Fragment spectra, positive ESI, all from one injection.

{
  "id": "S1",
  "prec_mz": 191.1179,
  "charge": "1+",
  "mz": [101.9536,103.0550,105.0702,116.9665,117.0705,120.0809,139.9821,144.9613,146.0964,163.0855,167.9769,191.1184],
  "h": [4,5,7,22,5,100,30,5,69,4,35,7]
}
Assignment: Ion formula C11H15N2O+; adduct and structure open. Confidence 1.00. RT = 125 s.
Peaks: 103.0550: C8H7+ (C3H8N2O lost) | 105.0702: C8H9+ (C3H6N2O lost) | 117.0705: C9H9+ (C2H6N2O lost) | 120.0809: C8H10N+ (C3H5NO lost) | 146.0964: C10H12N+ (CH3NO lost) | 191.1184: C11H15N2O+ (precursor)

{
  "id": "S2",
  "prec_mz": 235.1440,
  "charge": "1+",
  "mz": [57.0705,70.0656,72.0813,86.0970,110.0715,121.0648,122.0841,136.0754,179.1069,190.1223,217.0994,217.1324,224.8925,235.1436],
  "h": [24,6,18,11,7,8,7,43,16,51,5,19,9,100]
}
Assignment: Ion formula C13H19N2O2+; adduct and structure open. Confidence 0.97. RT = 124 s.
Peaks: 57.0705: C4H9+ | 70.0656: C4H8N+ | 72.0813: C4H10N+ | 86.0970: C5H12N+ | 121.0648: C8H9O+ | 122.0841: C7H10N2+• | 136.0754: C8H10NO+ (C5H9NO lost) | 179.1069: C11H15O2+ (C2H4N2 lost) | 190.1223: C12H16NO+ (CH3NO lost) | 235.1436: C13H19N2O2+ (precursor)

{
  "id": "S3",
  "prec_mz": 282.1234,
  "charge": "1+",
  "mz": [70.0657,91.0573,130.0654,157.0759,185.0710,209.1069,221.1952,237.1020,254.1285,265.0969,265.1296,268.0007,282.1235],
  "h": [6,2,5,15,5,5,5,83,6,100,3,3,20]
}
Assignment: Ion formula C16H16N3O2+; adduct and structure open. Confidence 1.00. RT = 129 s.
Peaks: 70.0657: C4H8N+ | 130.0654: C9H8N+ | 157.0759: C10H9N2+ | 185.0710: C11H9N2O+ (C5H7NO lost) | 209.1069: C14H13N2+ (C2H3NO2 lost) | 237.1020: C15H13N2O+ (CH3NO lost) | 254.1285: C15H16N3O+ (CO lost) | 265.0969: C16H13N2O2+ (NH3 lost) | 282.1235: C16H16N3O2+ (precursor)

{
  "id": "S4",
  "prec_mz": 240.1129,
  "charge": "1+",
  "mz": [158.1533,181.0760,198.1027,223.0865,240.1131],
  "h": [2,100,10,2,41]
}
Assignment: Ion C14H14N3O+, likely [M+H]+ of C14H13N3O; structure open. Confidence 0.80. RT = 134 s.
Peaks: 181.0760: C12H9N2+ (C2H5NO lost) | 198.1027: C12H12N3+ (C2H2O lost) | 240.1131: C14H14N3O+ (precursor)

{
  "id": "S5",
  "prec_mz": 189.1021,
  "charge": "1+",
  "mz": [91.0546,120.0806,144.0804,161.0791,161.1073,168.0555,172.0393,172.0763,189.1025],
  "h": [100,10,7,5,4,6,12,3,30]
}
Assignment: Ion formula C11H13N2O+; adduct and structure open. May be an in-source fragment. Confidence 0.95. RT = 128 s.
Peaks: 91.0546: C7H7+ (C4H6N2O lost) | 120.0806: C8H10N+ (C3H3NO lost) | 144.0804: C10H10N+ (CH3NO lost) | 189.1025: C11H13N2O+ (precursor)

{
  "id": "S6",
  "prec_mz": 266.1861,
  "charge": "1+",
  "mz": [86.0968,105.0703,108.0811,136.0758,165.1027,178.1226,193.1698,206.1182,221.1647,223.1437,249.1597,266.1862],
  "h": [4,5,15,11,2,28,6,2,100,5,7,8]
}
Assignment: Best ion formula, uncertain: C14H24N3O2+. Confidence 0.82. RT = 125 s.
Peaks: 86.0968: C5H12N+ | 105.0703: C8H9+ | 108.0811: C7H10N+ | 136.0758: C8H10NO+ | 178.1226: C11H16NO+ (C3H8N2O lost) | 193.1698: C12H21N2+ (C2H3NO2 lost) | 221.1647: C13H21N2O+ (CH3NO lost) | 223.1437: C12H19N2O2+ (C2H5N lost) | 249.1597: C14H21N2O2+ (NH3 lost) | 266.1862: C14H24N3O2+ (precursor)

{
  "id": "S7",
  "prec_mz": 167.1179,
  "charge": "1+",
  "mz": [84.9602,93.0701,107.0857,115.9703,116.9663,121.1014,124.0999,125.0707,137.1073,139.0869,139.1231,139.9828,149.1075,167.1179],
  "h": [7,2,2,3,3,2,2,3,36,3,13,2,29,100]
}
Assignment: Ion C9H15N2O+, likely [M+H]+ of C9H14N2O; structure open. Confidence 0.71. RT = 123 s.
Peaks: 93.0701: C7H9+ (C2H6N2O lost) | 107.0857: C8H11+ (CH4N2O lost) | 125.0707: C6H9N2O+ (C3H6 lost) | 137.1073: C8H13N2+ (CH2O lost) | 139.0869: C7H11N2O+ (C2H4 lost) | 139.1231: C8H15N2+ (CO lost) | 149.1075: C9H13N2+ (H2O lost) | 167.1179: C9H15N2O+ (precursor)

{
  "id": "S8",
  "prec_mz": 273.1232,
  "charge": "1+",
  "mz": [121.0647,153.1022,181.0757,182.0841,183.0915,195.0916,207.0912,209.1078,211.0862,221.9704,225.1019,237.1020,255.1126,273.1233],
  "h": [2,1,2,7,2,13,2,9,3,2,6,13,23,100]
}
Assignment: Ion C15H17N2O3+, likely [M+H]+ of C15H16N2O3; structure open. Likely class: Harmala alkaloids. Confidence 0.99. RT = 126 s.
Peaks: 121.0647: C8H9O+ | 153.1022: C8H13N2O+ | 181.0757: C12H9N2+ (C3H8O3 lost) | 182.0841: C12H10N2+• | 183.0915: C12H11N2+ (C3H6O3 lost) | 195.0916: C13H11N2+ (C2H6O3 lost) | 207.0912: C14H11N2+ (CH6O3 lost) | 209.1078: C14H13N2+ (CH2O2 + H2O lost) | 211.0862: C13H11N2O+ (C2H6O2 lost) | 225.1019: C14H13N2O+ (CH4O2 lost) | 237.1020: C15H13N2O+ (2 H2O lost) | 255.1126: C15H15N2O2+ (H2O lost) | 273.1233: C15H17N2O3+ (precursor)
Structure candidates for C15H16N2O3 [M+H]+, most likely first: OCC(O)C(O)Cc1nccc2c1[nH]c1ccccc12 (in silico): 0.19 | 4-(9H-Pyrido[3,4-b]indol-1-yl)-1,2,4-butanetriol, OCC(O)CC(O)c1nccc2c1[nH]c1ccccc12: 0.04 | not listed: 0.77

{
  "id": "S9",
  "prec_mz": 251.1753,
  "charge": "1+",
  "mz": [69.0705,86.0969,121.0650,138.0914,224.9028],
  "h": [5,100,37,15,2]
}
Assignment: Ion C14H23N2O2+, likely [M+H]+ of C14H22N2O2; structure open. Confidence 1.00. RT = 125 s.
Peaks: 69.0705: C5H9+ | 86.0969: C5H12N+ | 121.0650: C8H9O+ | 138.0914: C8H12NO+

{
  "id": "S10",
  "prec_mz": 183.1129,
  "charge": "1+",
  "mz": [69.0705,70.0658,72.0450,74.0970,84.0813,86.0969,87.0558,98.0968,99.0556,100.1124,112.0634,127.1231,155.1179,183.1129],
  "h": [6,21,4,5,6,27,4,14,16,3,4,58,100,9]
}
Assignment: Ion formula C9H15N2O2+; adduct and structure open. Confidence 0.97. RT = 124 s.
Peaks: 69.0705: C5H9+ | 70.0658: C4H8N+ | 74.0970: C4H12N+ | 84.0813: C5H10N+ (C4H5NO2 lost) | 86.0969: C5H12N+ (C4H3NO2 lost) | 87.0558: C3H7N2O+ (C6H8O lost) | 98.0968: C6H12N+ (C3H3NO2 lost) | 99.0556: C4H7N2O+ (C5H8O lost) | 127.1231: C7H15N2+ (C2O2 lost) | 155.1179: C8H15N2O+ (CO lost) | 183.1129: C9H15N2O2+ (precursor)
Structure candidates for C9H14N2O2 [M+H]+, most likely first: Cyclo(dehydroala-Leu), C=C1NC(=O)C(CC(C)C)NC1=O: 0.22 | Cyclo-(dehydroAla-Ile), C=C1NC(=O)C(C(C)CC)NC1=O: 0.04 | not listed: 0.74

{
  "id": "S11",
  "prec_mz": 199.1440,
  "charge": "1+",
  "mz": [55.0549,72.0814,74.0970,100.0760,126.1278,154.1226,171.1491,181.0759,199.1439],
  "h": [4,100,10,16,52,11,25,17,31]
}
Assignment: Ion formula C10H19N2O2+; adduct and structure open. Likely class: Carboxylic acids and derivatives. Confidence 1.00. RT = 134 s.
Peaks: 55.0549: C4H7+ | 72.0814: C4H10N+ | 74.0970: C4H12N+ | 100.0760: C5H10NO+ (C5H9NO lost) | 126.1278: C8H16N+ (C2H3NO2 lost) | 154.1226: C9H16NO+ (CH3NO lost) | 171.1491: C9H19N2O+ (CO lost) | 199.1439: C10H19N2O2+ (precursor)

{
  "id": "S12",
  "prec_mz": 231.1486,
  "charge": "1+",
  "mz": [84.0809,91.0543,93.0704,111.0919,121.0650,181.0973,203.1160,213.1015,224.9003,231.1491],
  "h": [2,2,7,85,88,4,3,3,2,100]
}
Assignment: Ion formula C14H19N2O+; adduct and structure open. Confidence 0.99. RT = 132 s.
Peaks: 93.0704: C7H9+ | 111.0919: C6H11N2+ | 121.0650: C8H9O+
Structure candidates for C14H20N2O2 [M+H-H2O]+, most likely first: N-[2-(4-hydroxyphenyl)ethyl]piperidine-2-carboxamide, O=C(NCCc1ccc(O)cc1)C1CCCCN1: 0.24 | O=C(NC1CCCc2occc21)C1CCCCN1: 0.07 | not listed: 0.69

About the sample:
Sample origin: Bacillus subtilis
Instrument: Q Exactive HF
Study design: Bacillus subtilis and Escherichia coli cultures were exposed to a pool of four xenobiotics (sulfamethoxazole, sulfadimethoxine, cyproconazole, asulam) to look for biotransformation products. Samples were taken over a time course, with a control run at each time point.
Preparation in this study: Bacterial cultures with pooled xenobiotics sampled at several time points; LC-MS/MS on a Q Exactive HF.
This injection: treatment: control (no xenobiotics); time: time point 9; method: Q Exactive HF
Dataset: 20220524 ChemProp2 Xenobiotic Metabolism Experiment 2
